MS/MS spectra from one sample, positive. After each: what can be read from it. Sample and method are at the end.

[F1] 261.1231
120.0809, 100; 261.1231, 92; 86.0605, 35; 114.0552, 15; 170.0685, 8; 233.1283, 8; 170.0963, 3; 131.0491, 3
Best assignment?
[M+H]+ of C14H16N2O3. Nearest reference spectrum cyclo(Phe-4-Hyp), C1C(O)CC2C(=O)NC(Cc3ccccc3)C(=O)N12; the fit is partial, so an isomer is as likely. Could also be cyclo(-L-Phe-D-6-Hyp) (O=C1C(Cc2ccccc2)NC(=O)C2(O)CCCN12). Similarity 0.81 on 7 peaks. RT 3.3 min.

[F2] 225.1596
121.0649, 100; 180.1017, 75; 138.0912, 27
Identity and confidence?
The ion is C12H21N2O2+. RT 3.0 min.
Chance of each structure for C12H17NO2 [M+NH4]+: 0.20 C4 0 N-Acyl Tyramine, CCCC(=O)NCCc1ccc(O)cc1; 0.80 other

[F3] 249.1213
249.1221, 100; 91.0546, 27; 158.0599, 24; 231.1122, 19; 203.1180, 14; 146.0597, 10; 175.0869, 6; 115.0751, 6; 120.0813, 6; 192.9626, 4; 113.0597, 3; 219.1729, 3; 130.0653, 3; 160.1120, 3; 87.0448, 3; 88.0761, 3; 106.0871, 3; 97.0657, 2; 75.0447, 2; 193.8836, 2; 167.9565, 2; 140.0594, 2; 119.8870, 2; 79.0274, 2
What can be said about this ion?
Likely formula C11H18N2O3 ([M+Na]+, ion C11H18N2NaO3+). This ion alone may not settle the call. RT 3.0 min.

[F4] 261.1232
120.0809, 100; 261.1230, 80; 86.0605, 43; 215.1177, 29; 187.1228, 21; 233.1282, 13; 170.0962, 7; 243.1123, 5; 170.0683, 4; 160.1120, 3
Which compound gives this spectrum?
C14H16N2O3, [M+H]+: cyclo(-L-Phe-D-6-Hyp) or an isomer (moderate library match). c1ccccc1CC1NC(=O)C2(O)CCCN2C1=O. RT 3.2 min.

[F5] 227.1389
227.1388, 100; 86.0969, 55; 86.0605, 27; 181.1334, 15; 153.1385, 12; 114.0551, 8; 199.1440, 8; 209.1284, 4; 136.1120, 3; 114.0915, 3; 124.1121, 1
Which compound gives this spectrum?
The ion is C11H19N2O3+. Class: Carboxylic acids and derivatives. RT 3.0 min.

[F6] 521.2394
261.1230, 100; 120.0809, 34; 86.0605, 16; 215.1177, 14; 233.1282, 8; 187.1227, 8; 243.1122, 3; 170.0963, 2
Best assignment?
The ion is C28H33N4O6+. Class: Carboxylic acids and derivatives. RT 3.1 min.

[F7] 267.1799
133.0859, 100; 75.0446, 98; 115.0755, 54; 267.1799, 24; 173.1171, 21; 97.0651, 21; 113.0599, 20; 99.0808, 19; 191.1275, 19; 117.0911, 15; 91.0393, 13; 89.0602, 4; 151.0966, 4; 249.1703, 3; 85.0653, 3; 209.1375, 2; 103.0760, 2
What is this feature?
The ion is C12H27O6+. RT 3.1 min.

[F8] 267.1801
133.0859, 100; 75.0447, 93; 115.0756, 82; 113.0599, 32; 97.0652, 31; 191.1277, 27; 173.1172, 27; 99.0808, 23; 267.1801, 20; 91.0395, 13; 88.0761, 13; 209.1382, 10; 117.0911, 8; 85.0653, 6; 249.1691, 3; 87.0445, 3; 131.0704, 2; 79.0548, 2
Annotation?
The ion is C12H27O6+. RT 3.0 min.

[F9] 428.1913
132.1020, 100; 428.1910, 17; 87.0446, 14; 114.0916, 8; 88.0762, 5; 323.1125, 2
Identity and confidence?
Ion formula probably C20H30NO9+. RT 3.3 min.

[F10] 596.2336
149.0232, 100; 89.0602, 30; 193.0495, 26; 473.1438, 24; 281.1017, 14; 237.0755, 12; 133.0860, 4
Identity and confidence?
Likely formula C28H34O13 ([M+NH4]+, ion C28H38NO13+). RT 3.2 min.
Chance of each structure for C28H34O13 [M+NH4]+: 0.16 O=C(OCCOCCO)c1ccccc1C(=O)OCCOCCOC(=O)c1ccccc1C(=O)OCCOCCO; 0.84 other

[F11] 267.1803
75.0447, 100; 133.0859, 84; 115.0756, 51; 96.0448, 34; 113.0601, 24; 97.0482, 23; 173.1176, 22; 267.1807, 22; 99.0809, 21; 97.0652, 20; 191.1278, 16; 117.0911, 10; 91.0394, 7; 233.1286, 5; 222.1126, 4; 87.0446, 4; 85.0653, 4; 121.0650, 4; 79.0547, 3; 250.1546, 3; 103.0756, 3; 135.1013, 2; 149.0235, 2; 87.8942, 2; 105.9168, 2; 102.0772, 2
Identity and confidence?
Likely formula C12H26O6 ([M+H]+, ion C12H27O6+). RT 3.2 min.
Chance of each structure for C12H26O6 [M+H]+: 0.17 1-[2,3-bis(2-hydroxypropoxy)propoxy]propan-2-ol, CC(O)COCC(COCC(C)O)OCC(C)O; 0.07 CC(O)COCC(O)COCC(C)OCC(C)O (in silico); 0.04 3-[2,3-bis(3-hydroxypropoxy)propoxy]propan-1-ol, OCCCOCC(COCCCO)OCCCO; 0.04 2-[2,3-bis(2-hydroxypropoxy)propoxy]propan-1-ol, CC(O)COCC(COC(C)CO)OCC(C)O; 0.68 other

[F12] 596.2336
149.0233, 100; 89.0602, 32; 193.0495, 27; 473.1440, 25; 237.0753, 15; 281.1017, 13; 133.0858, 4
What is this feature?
Likely formula C28H34O13 ([M+NH4]+, ion C28H38NO13+). RT 3.1 min.
Chance of each structure for C28H34O13 [M+NH4]+: 0.16 O=C(OCCOCCO)c1ccccc1C(=O)OCCOCCOC(=O)c1ccccc1C(=O)OCCOCCO; 0.84 other

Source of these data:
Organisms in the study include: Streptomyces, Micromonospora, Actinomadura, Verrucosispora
Instrument: Q Exactive
Study design: Marine actinomycete strains isolated from sediments were cultured under identical conditions and their ethyl acetate crude extracts profiled by untargeted LC-MS/MS. The study compares metabolite profiles across strains and genera to assess the influence of taxonomy.
Time: 7 days
Extract: ethyl acetate
Medium: medium A1
Method: Q Exactive, C18, positive mode
Strain: PTE-005
Material: bacterial culture crude extract
Study: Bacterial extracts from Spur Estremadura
